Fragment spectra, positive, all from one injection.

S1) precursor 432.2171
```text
68.0495 [3.03],
70.0651 [84.77] "C4H8N+",
72.0808 [3.04],
86.0965 [11.04] "C5H12N+",
98.0601 [6.74] "C5H8NO+",
110.0714 [2.52],
116.0707 [3.54],
128.0707 [73.78] "C6H10NO2+",
176.0743 [72.31] "C7H14NO2S+",
183.1496 [4.57] "C10H19N2O+",
229.1552 [100.00] "C11H21N2O3+",
241.1551 [2.44],
273.1277 [3.60],
432.2176 [2.68] "precursor"
```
C19H34N3O6S+; most likely C19H33N3O6S as [M+H]+. No structure assigned. Retention 4.0 min.

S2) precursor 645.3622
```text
98.0600 [6.11] "C5H8NO+",
120.0808 [12.02] "C8H10N+",
126.0550 [4.51] "C6H8NO2+",
171.1494 [4.09] "C9H19N2O+",
195.1129 [3.07],
217.1339 [15.30] "C13H17N2O+",
245.1289 [12.28] "C14H17N2O2+",
253.1186 [6.85] "C12H17N2O4+",
263.1394 [3.90],
332.1606 [3.32],
342.1815 [4.54] "C19H24N3O3+",
350.1712 [21.07] "C17H24N3O5+",
360.1921 [2.87],
447.2238 [100.00] "C22H31N4O6+"
```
C32H49N6O8+; most likely C32H48N6O8 as [M+H]+. No structure assigned. Retention 4.1 min.
Ranked candidates for C32H48N6O8 [M+H]+: CC(C)C(N)C(=O)NC(C(=O)N1CCCC1C(=O)N1CCCC1C(=O)NC(Cc1ccccc1)C(=O)NC(CO)C(=O)O)C(C)C (in silico) 0.09 | CCC(N)C(=O)NC(C(=O)N1CCCC1C(=O)N1CCCC1C(=O)NC(Cc1ccccc1)C(=O)NC(CO)C(=O)O)C(C)CC (in silico) 0.05 | something else 0.86

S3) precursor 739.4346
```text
86.0977 [4.75],
147.0789 [13.38] "C8H9N3+•",
159.1156 [9.50],
169.1366 [13.20],
183.1525 [3.85],
187.1111 [6.38] "C13H15O+",
197.1321 [4.29] "C15H17+",
227.1069 [4.14] "C15H15O2+",
244.1035 [5.27],
244.1338 [100.00] "C15H18NO2+",
300.1982 [7.71] "C8H26N7O5+",
397.2531 [7.84],
440.2597 [21.66] "C18H38N3O9+",
496.3228 [6.34]
```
C34H59N8O10+; most likely C34H58N8O10 as [M+H]+. No structure assigned. Retention 4.1 min.

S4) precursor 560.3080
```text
86.0966 [20.29] "C5H12N+",
120.0810 [5.78] "C8H10N+",
183.1497 [100.00] "C10H19N2O+",
201.1059 [3.91],
211.1447 [47.78] "C11H19N2O2+",
217.1342 [36.08] "C13H17N2O+",
219.1347 [8.67] "C9H19N2O4+",
245.1292 [24.58] "C14H17N2O2+",
298.1770 [4.70] "C14H24N3O4+",
316.1875 [77.93] "C14H26N3O5+",
324.2287 [3.56],
342.1845 [19.06],
455.2666 [5.02] "C25H35N4O4+",
560.3091 [6.46] "precursor"
```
C28H42N5O7+; most likely C28H41N5O7 as [M+H]+. No structure assigned. Retention 4.1 min.
Ranked candidates for C28H41N5O7 [M+H]+: CCC(C)C(NC(=O)C1CCCN1C(=O)C(Cc1ccccc1)NC(=O)C1CCCN1)C(=O)NC(CO)C(=O)O (in silico) 0.13 | something else 0.87

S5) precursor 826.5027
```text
115.0863 [15.03] "C5H11N2O+",
129.1018 [8.11] "C6H13N2O+",
198.1238 [13.56] "C9H16N3O2+",
226.1189 [100.00] "C10H16N3O3+",
229.1550 [6.93] "C11H21N2O3+",
243.1349 [11.74],
244.1293 [12.92] "C10H18N3O4+",
275.1254 [9.16] "C12H15N6O2+",
339.2032 [41.94],
370.1995 [13.64] "C18H24N7O2+",
440.2503 [7.24],
468.2458 [27.81],
599.3409 [59.03],
826.5016 [58.54] "precursor"
```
C38H68N9O11+; most likely C38H67N9O11 as [M+H]+. No structure assigned. Retention 4.1 min.

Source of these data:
Sample origin: Escherichia coli
Instrument: Orbitrap ID-X
Preparation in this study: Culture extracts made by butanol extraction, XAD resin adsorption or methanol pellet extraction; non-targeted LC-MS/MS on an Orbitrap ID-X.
Run details: extract: XAD resin; medium: LB; method: Orbitrap ID-X LC-MS/MS
Dataset: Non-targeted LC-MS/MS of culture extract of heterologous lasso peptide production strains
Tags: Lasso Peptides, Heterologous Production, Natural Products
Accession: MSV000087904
